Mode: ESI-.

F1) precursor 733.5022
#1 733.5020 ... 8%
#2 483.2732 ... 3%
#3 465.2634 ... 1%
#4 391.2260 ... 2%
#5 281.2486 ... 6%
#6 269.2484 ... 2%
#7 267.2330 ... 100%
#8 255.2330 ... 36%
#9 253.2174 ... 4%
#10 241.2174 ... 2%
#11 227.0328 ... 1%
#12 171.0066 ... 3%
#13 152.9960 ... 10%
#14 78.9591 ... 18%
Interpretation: PG 16:0_17:1, C39H75O10P, [M-H]-; phosphatidylglycerol (or its isomer BMP) by its class-specific fragments. Chain lengths come from the fragments; sn-positions and double-bond positions are open. tR 93 s. Collision energy 77.
Annotated peaks: 733.5020 = C39H74O10P- precursor; 281.2486 = C18H33O2-; 267.2330 = C17H31O2-; 255.2330 = C16H31O2-; 253.2174 = C16H29O2-; 152.9960 = C3H6O5P-; 78.9591 = O3P-

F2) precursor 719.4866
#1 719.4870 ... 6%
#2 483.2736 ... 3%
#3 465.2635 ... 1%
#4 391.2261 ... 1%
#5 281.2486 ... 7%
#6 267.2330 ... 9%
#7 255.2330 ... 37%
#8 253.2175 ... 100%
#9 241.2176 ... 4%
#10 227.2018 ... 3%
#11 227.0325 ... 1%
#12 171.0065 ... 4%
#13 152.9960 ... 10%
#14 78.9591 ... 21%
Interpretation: Level 3: PG 16:0_16:1 | C38H73O10P | [M-H]-. Double-bond positions are not determined. tR 93 s. Collision energy 77.
Annotated peaks: 719.4870 = C38H72O10P- precursor; 281.2486 = C18H33O2-; 267.2330 = C17H31O2-; 255.2330 = C16H31O2-; 253.2175 = C16H29O2-; 152.9960 = C3H6O5P-; 78.9591 = O3P-

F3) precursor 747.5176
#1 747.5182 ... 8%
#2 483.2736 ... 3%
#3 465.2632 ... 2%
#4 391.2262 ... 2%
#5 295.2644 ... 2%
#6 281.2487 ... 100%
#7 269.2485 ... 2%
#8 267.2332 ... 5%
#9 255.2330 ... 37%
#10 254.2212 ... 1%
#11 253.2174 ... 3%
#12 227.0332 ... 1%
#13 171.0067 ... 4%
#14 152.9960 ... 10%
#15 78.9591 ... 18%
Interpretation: [M-H]- of PG 16:0_18:1, C40H77O10P (rule-based lipid annotation). tR 94 s. Collision energy 77.
Annotated peaks: 747.5182 = C40H76O10P- precursor; 281.2487 = C18H33O2-; 267.2332 = C17H31O2-; 255.2330 = C16H31O2-; 152.9960 = C3H6O5P-; 78.9591 = O3P-

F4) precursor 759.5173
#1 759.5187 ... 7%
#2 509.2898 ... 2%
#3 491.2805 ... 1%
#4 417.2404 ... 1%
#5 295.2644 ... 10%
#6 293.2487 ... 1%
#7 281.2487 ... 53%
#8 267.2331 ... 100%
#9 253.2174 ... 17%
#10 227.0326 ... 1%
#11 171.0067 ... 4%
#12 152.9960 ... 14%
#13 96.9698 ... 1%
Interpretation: Level 3: PG 17:1_18:1 | C41H77O10P | [M-H]-. Chain lengths come from the fragments; sn-positions and double-bond positions are open. tR 94 s. Collision energy 77.
Annotated peaks: 759.5187 = C41H76O10P- precursor; 295.2644 = C19H35O2-; 281.2487 = C18H33O2-; 267.2331 = C17H31O2-; 253.2174 = C16H29O2-; 152.9960 = C3H6O5P-

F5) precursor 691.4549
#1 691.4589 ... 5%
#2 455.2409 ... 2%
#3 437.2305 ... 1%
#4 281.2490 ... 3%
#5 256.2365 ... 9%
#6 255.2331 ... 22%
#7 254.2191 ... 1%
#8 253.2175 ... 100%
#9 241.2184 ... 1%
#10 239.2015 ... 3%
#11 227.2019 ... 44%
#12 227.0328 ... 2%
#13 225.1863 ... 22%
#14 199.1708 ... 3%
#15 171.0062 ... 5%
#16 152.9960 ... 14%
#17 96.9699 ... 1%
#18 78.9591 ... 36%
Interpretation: Lipid: PG 30:1 (C36H69O10P, [M-H]-). tR 94 s. Collision energy 77.
Annotated peaks: 691.4589 = C36H68O10P- precursor; 255.2331 = C16H31O2-; 253.2175 = C16H29O2-; 227.2019 = C14H27O2-; 225.1863 = C14H25O2-; 171.0062 = C3H8O6P-; 152.9960 = C3H6O5P-; 78.9591 = O3P-

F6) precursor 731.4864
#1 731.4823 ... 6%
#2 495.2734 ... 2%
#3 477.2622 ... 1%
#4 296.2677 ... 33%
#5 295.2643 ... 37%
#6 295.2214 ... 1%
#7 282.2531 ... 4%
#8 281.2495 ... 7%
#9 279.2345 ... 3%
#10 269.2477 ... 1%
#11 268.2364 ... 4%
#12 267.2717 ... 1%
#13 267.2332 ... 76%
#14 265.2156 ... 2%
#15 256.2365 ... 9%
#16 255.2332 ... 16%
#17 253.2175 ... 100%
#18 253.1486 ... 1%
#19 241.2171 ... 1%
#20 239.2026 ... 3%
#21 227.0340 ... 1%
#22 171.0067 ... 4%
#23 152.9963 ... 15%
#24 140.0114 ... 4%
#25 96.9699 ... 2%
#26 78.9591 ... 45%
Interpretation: Lipid: PG 16:1_17:1 (C39H73O10P, [M-H]-). Double-bond positions are not determined. tR 94 s. Collision energy 77.
Annotated peaks: 731.4823 = C39H72O10P- precursor; 295.2643 = C19H35O2-; 281.2495 = C18H33O2-; 267.2332 = C17H31O2-; 255.2332 = C16H31O2-; 253.2175 = C16H29O2-; 171.0067 = C3H8O6P-; 152.9963 = C3H6O5P-; 78.9591 = O3P-

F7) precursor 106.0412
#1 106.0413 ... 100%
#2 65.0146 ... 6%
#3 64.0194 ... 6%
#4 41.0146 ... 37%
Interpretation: C5H4N3-; most likely C5H5N3 as [M-H]-. No structure assigned. tR 94 s. Collision energy 77.
Candidates for C5H5N3 [M-H]-, with the chance of each: 5-ethynyl-1H-imidazol-2-amine, C#Cc1cnc(N)[nH]1 (11%); CC(CC#N)=NC#N (in silico) (4%); not listed (85%)
Annotated peaks: 106.0413 = C5H4N3- precursor; 65.0146 = C3HN2-; 64.0194 = C4H2N-

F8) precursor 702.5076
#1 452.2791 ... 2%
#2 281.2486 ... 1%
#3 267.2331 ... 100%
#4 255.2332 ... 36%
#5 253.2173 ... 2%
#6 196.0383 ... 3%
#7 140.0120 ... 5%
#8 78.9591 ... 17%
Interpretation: phosphatidylethanolamine; PE 16:0_17:1; C38H74NO8P; [M-H]-. tR 95 s. Collision energy 77.
Annotated peaks: 267.2331 = C17H31O2-; 255.2332 = C16H31O2-; 140.0120 = C2H7NO4P-; 78.9591 = O3P-

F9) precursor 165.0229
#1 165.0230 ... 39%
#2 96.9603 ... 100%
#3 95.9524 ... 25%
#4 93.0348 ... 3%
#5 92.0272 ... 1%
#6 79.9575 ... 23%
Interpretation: C5H9O4S-; most likely C5H10O4S as [M-H]-. No structure assigned. Likely class: Organic sulfuric acids and derivatives. tR 95 s. Collision energy 77.
Candidates for C5H10O4S [M-H]-, with the chance of each: [(3-methylbut-2-en-1-yl)oxy]sulfonic acid, CC(C)=CCOS(=O)(=O)O (16%); pent-2-enyl hydrogen sulfate, CCC=CCOS(=O)(=O)O (in silico) (3%); not listed (81%)
Annotated peaks: 165.0230 = C5H9O4S- precursor; 96.9603 = HO4S-

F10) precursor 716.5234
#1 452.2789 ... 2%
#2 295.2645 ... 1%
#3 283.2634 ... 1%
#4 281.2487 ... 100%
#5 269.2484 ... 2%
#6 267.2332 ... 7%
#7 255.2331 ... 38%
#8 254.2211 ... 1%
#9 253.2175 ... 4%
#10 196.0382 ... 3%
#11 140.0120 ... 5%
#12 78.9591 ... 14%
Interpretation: [M-H]- of PE 16:0_18:1, C39H76NO8P (rule-based lipid annotation). tR 95 s. Collision energy 77.
Annotated peaks: 281.2487 = C18H33O2-; 267.2332 = C17H31O2-; 255.2331 = C16H31O2-; 140.0120 = C2H7NO4P-; 78.9591 = O3P-

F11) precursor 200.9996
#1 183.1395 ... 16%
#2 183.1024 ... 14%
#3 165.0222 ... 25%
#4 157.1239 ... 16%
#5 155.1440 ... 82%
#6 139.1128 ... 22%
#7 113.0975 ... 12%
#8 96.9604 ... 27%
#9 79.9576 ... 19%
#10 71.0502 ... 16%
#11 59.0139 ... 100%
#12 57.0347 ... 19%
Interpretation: C5H10ClO4S-; most likely C5H10O4S as [M+Cl]-. No structure assigned. Likely class: Organic sulfuric acids and derivatives. This ion alone may not settle the call. tR 95 s. Collision energy 77.
Annotated peaks: 165.0222 = C5H9O4S-; 96.9604 = HO4S-; 71.0502 = C4H7O-; 59.0139 = C2H3O2-; 57.0347 = C3H5O-

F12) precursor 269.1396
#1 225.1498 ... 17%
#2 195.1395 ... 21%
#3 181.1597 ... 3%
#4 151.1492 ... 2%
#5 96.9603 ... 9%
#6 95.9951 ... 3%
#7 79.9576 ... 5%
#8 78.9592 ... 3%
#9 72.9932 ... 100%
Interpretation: Composition C14H21O5-; not identified further. tR 95 s. Collision energy 77.
Annotated peaks: 225.1498 = C13H21O3-; 195.1395 = C12H19O2-; 72.9932 = C2HO3-

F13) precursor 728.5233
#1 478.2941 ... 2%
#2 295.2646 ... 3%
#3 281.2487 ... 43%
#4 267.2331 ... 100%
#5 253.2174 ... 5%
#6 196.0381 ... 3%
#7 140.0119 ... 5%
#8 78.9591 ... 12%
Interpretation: PE 17:1_18:1, C40H76NO8P, [M-H]-; phosphatidylethanolamine by its class-specific fragments. tR 96 s. Collision energy 77.
Annotated peaks: 281.2487 = C18H33O2-; 267.2331 = C17H31O2-; 253.2174 = C16H29O2-; 140.0119 = C2H7NO4P-; 78.9591 = O3P-

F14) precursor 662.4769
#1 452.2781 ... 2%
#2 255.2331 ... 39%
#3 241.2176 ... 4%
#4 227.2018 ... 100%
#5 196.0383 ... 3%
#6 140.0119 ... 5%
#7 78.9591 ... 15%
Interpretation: Lipid: PE 14:0_16:0 (C35H70NO8P, [M-H]-). tR 96 s. Collision energy 77.
Annotated peaks: 255.2331 = C16H31O2-; 227.2018 = C14H27O2-; 140.0119 = C2H7NO4P-; 78.9591 = O3P-

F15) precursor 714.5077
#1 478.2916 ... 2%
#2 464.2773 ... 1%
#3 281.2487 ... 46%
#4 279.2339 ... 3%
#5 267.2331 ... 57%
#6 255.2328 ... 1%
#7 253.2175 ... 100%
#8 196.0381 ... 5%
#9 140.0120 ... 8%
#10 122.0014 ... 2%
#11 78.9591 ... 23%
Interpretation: Lipid: PE 34:2 (C39H74NO8P, [M-H]-). Sum composition; the individual chains are not resolved. tR 96 s. Collision energy 77.
Annotated peaks: 281.2487 = C18H33O2-; 267.2331 = C17H31O2-; 253.2175 = C16H29O2-; 196.0381 = C5H11NO5P-; 140.0120 = C2H7NO4P-; 78.9591 = O3P-

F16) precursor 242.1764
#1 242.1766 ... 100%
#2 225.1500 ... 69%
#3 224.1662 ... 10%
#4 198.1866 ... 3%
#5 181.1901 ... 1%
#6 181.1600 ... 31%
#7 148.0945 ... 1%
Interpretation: C13H24NO3-; most likely C13H25NO3 as [M-H]-. No structure assigned. Likely class: Fatty Acyls. tR 96 s. Collision energy 77.
Candidates for C13H25NO3 [M-H]-, with the chance of each: 13-amino-13-oxotridecanoic acid, NC(=O)CCCCCCCCCCCC(=O)O (in silico) (17%); not listed (83%)
Annotated peaks: 242.1766 = C13H24NO3- precursor; 225.1500 = C13H21O3-; 224.1662 = C13H22NO2-; 198.1866 = C12H24NO-; 181.1600 = C12H21O-

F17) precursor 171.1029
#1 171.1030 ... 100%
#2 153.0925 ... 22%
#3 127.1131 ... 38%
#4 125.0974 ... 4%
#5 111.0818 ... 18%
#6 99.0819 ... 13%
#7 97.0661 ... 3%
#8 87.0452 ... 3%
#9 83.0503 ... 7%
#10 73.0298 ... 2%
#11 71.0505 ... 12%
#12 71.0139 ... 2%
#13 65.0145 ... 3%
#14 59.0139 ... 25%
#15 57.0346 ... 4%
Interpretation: Composition C9H15O3-; not identified further. tR 96 s. Collision energy 77.
Annotated peaks: 171.1030 = C9H15O3- precursor; 153.0925 = C9H13O2-; 127.1131 = C8H15O-; 125.0974 = C8H13O-; 111.0818 = C7H11O-; 99.0819 = C6H11O-; 97.0661 = C6H9O-; 87.0452 = C4H7O2-; 83.0503 = C5H7O-; 73.0298 = C3H5O2-; 71.0505 = C4H7O-; 71.0139 = C3H3O2-; 59.0139 = C2H3O2-; 57.0346 = C3H5O-

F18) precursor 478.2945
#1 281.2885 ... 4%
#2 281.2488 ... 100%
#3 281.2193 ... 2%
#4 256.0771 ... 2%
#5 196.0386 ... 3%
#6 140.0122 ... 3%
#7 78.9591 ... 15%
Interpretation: LPE 18:1, C23H46NO7P, [M-H]-; lysophosphatidylethanolamine by its class-specific fragments. tR 98 s. Collision energy 77.
Annotated peaks: 281.2488 = C18H33O2-; 78.9591 = O3P-

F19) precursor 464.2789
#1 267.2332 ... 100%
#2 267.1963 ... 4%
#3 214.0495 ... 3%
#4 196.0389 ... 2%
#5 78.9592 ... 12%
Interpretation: [M-H]- of LPE 17:1, C22H44NO7P (rule-based lipid annotation). The chain is known only by its carbons and double bonds. tR 98 s. Collision energy 77.
Annotated peaks: 267.2332 = C17H31O2-; 78.9592 = O3P-

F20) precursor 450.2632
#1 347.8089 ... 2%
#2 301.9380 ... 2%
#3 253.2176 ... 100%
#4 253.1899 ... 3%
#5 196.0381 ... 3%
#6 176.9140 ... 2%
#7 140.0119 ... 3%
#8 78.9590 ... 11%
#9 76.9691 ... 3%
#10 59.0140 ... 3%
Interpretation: lysophosphatidylethanolamine; LPE 16:1; C21H42NO7P; [M-H]-. tR 98 s. Collision energy 77.
Annotated peaks: 253.2176 = C16H29O2-; 78.9590 = O3P-

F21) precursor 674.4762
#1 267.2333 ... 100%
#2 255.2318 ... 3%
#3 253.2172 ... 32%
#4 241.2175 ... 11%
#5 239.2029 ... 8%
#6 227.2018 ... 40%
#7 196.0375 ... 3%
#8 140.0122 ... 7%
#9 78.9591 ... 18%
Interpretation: PE 14:0_17:1, C36H70NO8P, [M-H]-; phosphatidylethanolamine by its class-specific fragments. Double-bond positions are not determined. tR 99 s. Collision energy 77.
Annotated peaks: 267.2333 = C17H31O2-; 253.2172 = C16H29O2-; 241.2175 = C15H29O2-; 227.2018 = C14H27O2-; 140.0122 = C2H7NO4P-; 78.9591 = O3P-

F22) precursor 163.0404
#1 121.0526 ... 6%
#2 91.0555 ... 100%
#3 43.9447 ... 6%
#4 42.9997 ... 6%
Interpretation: C9H7O3-; most likely C9H8O3 as [M-H]-. No structure assigned. Likely class: Benzene and substituted derivatives. tR 100 s. Collision energy 77.
Candidates for C9H8O3 [M-H]-, with the chance of each: Phenylpyruvic acid, O=C(O)C(=O)Cc1ccccc1 (36%); not listed (64%)
Annotated peaks: 91.0555 = C7H7-

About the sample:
Organism: Escherichia coli
Mass spectrometer: Thermo Orbitrap Exploris 240
Time: 4 h
Treatment: untreated growth control
Material: bacterial cell pellet
Strain: clinical isolate
Study: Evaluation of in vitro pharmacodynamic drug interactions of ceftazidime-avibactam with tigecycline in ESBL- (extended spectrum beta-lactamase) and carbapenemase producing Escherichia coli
